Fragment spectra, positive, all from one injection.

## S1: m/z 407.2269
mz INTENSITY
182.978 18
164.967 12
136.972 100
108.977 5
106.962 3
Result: Ion C20H39O4S2+, likely [M+H]+ of C20H38O4S2; structure open. (p = 0.96). It comes off at 681 s.
Fragment ions: 182.978 C4H7O4S2+ | 164.967 C4H5O3S2+ | 136.972 C3H5O2S2+ | 108.977 C2H5OS2+
Chance of each structure for C20H38O4S2 [M+H]+: CCCCC(CC)COC(=O)CSSCC(=O)OCC(CC)CCCC (8%) | CC(C)CCCCCOC(=O)CSSCC(=O)OCCCCCC(C)C (5%) | CCCCCCCCCCCCCCCCOC(=O)CSSCC(=O)O (in silico) (4%) | CC(C)CCC(C)COC(=O)CSSCC(=O)OCC(C)CCC(C)C (3%) | CCCCC(CCC)OC(=O)CSSCC(=O)OC(CCC)CCCC (3%) | none of these (77%)

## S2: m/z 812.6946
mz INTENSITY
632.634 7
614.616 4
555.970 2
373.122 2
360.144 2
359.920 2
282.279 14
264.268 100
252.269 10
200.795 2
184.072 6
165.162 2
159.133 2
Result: hexosylceramide; HexCer 18:1;O2/24:0; C48H93NO8; [M+H]+. It comes off at 1462 s.
Fragment ions: 632.634 C42H82NO2+ | 282.279 C18H36NO+ | 264.268 C18H34N+ | 252.269 C17H34N+

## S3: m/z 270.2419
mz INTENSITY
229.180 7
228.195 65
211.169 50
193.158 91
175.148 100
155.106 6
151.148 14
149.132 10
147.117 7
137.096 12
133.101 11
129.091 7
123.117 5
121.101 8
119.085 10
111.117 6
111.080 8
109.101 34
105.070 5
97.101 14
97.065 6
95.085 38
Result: Composition C16H32NO2+; not identified further. (p = 0.99). It comes off at 586 s.
Fragment ions: 228.195 C13H26NO2+ (C3H6 lost) | 211.169 C13H23O2+ (C3H9N lost) | 193.158 C13H21O+ (C3H11NO lost) | 175.148 C13H19+ (C3H13NO2 lost) | 155.106 C9H15O2+ | 151.148 C11H19+ | 147.117 C11H15+ | 137.096 C9H13O+ | 133.101 C10H13+ | 129.091 C7H13O2+ | 123.117 C9H15+ | 121.101 C9H13+ | 119.085 C9H11+ | 111.117 C8H15+ | 111.080 C7H11O+ | 109.101 C8H13+ | 105.070 C8H9+ | 97.101 C7H13+ | 97.065 C6H9O+ | 95.085 C7H11+

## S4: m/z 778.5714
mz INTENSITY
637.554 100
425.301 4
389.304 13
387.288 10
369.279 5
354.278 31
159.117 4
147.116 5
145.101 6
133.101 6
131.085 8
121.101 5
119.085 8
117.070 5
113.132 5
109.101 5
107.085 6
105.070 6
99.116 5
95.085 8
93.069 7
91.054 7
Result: Ion C45H81NO7P+, likely [M+H]+ of C45H80NO7P; structure open. (p = 0.95). It comes off at 1298 s.
Fragment ions: 637.554 C43H73O3+ | 389.304 C25H41O3+ | 387.288 C25H39O3+ | 369.279 C25H37O2+ | 354.278 C24H36NO+ | 159.117 C12H15+ | 147.116 C11H15+ | 145.101 C11H13+ | 133.101 C10H13+ | 131.085 C10H11+ | 121.101 C9H13+ | 119.085 C9H11+ | 117.070 C9H9+ | 113.132 C8H17+ | 109.101 C8H13+ | 107.085 C8H11+ | 105.070 C8H9+ | 99.116 C7H15+ | 95.085 C7H11+ | 93.069 C7H9+ | 91.054 C7H7+

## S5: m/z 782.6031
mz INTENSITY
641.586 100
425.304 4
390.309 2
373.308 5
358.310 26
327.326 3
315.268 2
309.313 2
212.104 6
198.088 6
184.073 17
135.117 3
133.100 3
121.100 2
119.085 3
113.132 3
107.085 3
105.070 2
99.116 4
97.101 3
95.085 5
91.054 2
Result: Composition C45H85NO7P+; not identified further. Likely class: Glycerophospholipids. (p = 1.00). It comes off at 1374 s.
Fragment ions: 641.586 C43H77O3+ | 425.304 C28H41O3+ | 373.308 C25H41O2+ | 358.310 C24H40NO+ | 212.104 C7H19NO4P+ | 198.088 C6H17NO4P+ | 184.073 C5H15NO4P+ | 95.085 C7H11+

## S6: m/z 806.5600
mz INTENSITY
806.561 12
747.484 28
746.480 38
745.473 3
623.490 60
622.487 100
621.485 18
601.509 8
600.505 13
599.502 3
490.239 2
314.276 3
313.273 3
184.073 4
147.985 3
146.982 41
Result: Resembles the [M+Na]+ spectrum of PC 38:3 (m/z 834.5983); the precursor differs by -C2H4. Likely C44H82NO8P, observed as [M+Na]+. The link is tentative. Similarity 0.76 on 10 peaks. It comes off at 1125 s.
Fragment ions: 806.561 precursor | 146.982 C2H5NaO4P+

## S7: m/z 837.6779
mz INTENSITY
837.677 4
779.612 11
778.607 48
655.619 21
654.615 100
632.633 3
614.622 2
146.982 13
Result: Ion C47H95N2NaO6P+, likely [M+Na]+ of C47H95N2O6P; structure open. (p = 0.99). It comes off at 1454 s.
Fragment ions: 837.677 precursor | 778.607 C44H86NNaO6P+ (C3H9N lost) | 146.982 C2H5NaO4P+

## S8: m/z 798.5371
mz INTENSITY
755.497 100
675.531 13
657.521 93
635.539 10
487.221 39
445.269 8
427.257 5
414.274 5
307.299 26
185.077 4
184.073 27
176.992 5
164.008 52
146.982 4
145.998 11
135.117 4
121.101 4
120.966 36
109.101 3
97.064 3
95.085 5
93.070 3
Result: Composition C45H78NNaO7P+; not identified further. (p = 0.92). It comes off at 1285 s.
Fragment ions: 755.497 C43H73NaO7P+ (C2H5N lost) | 635.539 C43H71O3+ | 487.221 C25H37NaO6P+ | 427.257 C21H41NaO5P+ | 414.274 C20H42NNaO4P+ | 307.299 C21H39O+ | 176.992 C3H7NaO5P+ | 164.008 C2H8NNaO4P+ | 146.982 C2H5NaO4P+ | 145.998 C2H6NNaO3P+ | 121.101 C9H13+ | 95.085 C7H11+

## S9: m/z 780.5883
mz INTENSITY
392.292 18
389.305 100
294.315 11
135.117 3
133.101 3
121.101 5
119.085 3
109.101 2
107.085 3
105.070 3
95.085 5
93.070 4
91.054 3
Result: Composition C45H83NO7P+; not identified further. Likely class: Glycerophospholipids. (p = 1.00). It comes off at 1364 s.
Fragment ions: 392.292 C20H43NO4P+ | 389.305 C25H41O3+ | 294.315 C20H40N+ | 121.101 C9H13+ | 95.085 C7H11+

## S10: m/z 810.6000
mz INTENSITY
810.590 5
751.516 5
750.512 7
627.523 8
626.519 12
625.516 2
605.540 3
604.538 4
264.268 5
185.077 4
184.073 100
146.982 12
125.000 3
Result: Ion C46H85NO8P+, likely [M+H]+ of C46H84NO8P; structure open. (p = 0.99). It comes off at 1254 s.
Fragment ions: 810.590 precursor | 264.268 C18H34N+ | 184.073 C5H15NO4P+

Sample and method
MS platform: LTQ Velos ETD
Run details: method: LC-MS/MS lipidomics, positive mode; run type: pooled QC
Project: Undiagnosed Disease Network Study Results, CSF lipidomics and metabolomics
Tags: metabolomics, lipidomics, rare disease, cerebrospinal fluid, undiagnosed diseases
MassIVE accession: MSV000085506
